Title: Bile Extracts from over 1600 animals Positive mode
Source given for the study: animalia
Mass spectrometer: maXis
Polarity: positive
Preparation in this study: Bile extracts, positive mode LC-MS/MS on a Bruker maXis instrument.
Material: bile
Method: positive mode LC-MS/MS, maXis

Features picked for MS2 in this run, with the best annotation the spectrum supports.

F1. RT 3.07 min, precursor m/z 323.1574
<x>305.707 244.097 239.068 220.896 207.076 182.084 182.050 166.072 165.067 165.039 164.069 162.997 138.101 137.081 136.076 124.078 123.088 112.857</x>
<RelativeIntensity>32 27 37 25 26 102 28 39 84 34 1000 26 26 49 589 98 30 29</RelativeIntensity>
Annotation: The ion is C16H23N2O5+.
Assigned peaks: 164.069 C9H10NO2+; 136.076 C8H10NO+

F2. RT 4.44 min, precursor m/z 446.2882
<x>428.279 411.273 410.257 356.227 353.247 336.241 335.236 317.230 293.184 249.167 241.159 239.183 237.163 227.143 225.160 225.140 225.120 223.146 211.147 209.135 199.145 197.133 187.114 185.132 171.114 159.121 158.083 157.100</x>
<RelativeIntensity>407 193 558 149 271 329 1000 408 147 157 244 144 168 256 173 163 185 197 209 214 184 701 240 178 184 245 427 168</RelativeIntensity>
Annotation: The ion is C26H40NO5+. Class: Steroids and steroid derivatives.
Assigned peaks: 428.279 C26H38NO4+ loss of H2O; 411.273 C26H37NO3+•; 353.247 C24H33O2+ loss of C2H7NO3; 335.236 C24H31O+; 317.230 C17H33O5+; 241.159 C17H21O+; 237.163 C18H21+; 227.143 C16H19O+; 223.146 C17H19+; 211.147 C16H19+; 197.133 C15H17+; 185.132 C14H17+

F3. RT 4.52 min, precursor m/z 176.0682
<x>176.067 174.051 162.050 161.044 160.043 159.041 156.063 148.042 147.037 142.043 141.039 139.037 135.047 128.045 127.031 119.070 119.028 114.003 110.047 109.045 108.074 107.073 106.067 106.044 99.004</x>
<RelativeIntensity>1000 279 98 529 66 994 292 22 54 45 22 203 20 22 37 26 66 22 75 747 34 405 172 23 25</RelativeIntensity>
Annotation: C8H9F3N+; most likely C8H8F3N as [M+H]+. No structure assigned.
Assigned peaks: 176.067 C8H9F3N+ precursor; 161.044 C7H6F3N+•; 159.041 C8H6F3+ loss of NH3; 109.045 C7H6F+ loss of CH3F2N; 107.073 C7H9N+•
Structure candidates for C8H8F3N [M+H]+, most likely first: 2-methyl-5-(trifluoromethyl)aniline, Cc1ccc(C(F)(F)F)cc1N (0.15); 2-methyl-3-(trifluoromethyl)aniline, Cc1c(N)cccc1C(F)(F)F (0.13); [3-(trifluoromethyl)phenyl]methanamine, NCc1cccc(C(F)(F)F)c1 (0.04); 2-methyl-4-(trifluoromethyl)aniline, Cc1cc(C(F)(F)F)ccc1N (0.03); something else (0.65)

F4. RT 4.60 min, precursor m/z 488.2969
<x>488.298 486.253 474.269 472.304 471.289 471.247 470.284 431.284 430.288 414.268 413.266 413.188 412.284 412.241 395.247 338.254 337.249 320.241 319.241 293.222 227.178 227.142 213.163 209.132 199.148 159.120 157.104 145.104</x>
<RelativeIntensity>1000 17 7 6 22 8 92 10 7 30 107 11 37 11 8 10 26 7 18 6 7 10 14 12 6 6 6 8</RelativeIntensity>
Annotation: The ion is C26H43NNaO6+.
Assigned peaks: 488.298 C26H43NNaO6+ precursor; 470.284 C26H41NNaO5+ loss of H2O; 413.266 C24H38NaO4+ loss of C2H5NO2; 337.249 C22H34NaO+; 320.241 C16H34NO5+; 213.163 C16H21+; 209.132 C16H17+; 199.148 C15H19+

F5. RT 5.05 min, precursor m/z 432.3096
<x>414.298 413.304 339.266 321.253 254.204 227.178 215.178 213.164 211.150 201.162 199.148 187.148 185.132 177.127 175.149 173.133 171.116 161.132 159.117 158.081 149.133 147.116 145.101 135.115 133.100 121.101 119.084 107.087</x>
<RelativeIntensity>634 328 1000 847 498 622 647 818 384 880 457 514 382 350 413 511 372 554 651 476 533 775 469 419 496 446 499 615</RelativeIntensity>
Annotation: The ion is C26H42NO4+. Class: Steroids and steroid derivatives. May be an in-source fragment.
Assigned peaks: 414.298 C26H40NO3+ loss of H2O; 339.266 C24H35O+ loss of C2H7NO3; 254.204 C19H26+•; 227.178 C17H23+; 215.178 C16H23+; 213.164 C16H21+; 199.148 C15H19+; 187.148 C14H19+; 185.132 C14H17+; 177.127 C12H17O+; 175.149 C13H19+; 173.133 C13H17+; 171.116 C13H15+; 161.132 C12H17+; 159.117 C12H15+; 158.081 C7H12NO3+; 149.133 C11H17+; 147.116 C11H15+; 145.101 C11H13+; 133.100 C10H13+; 121.101 C9H13+; 119.084 C9H11+; 107.087 C8H11+
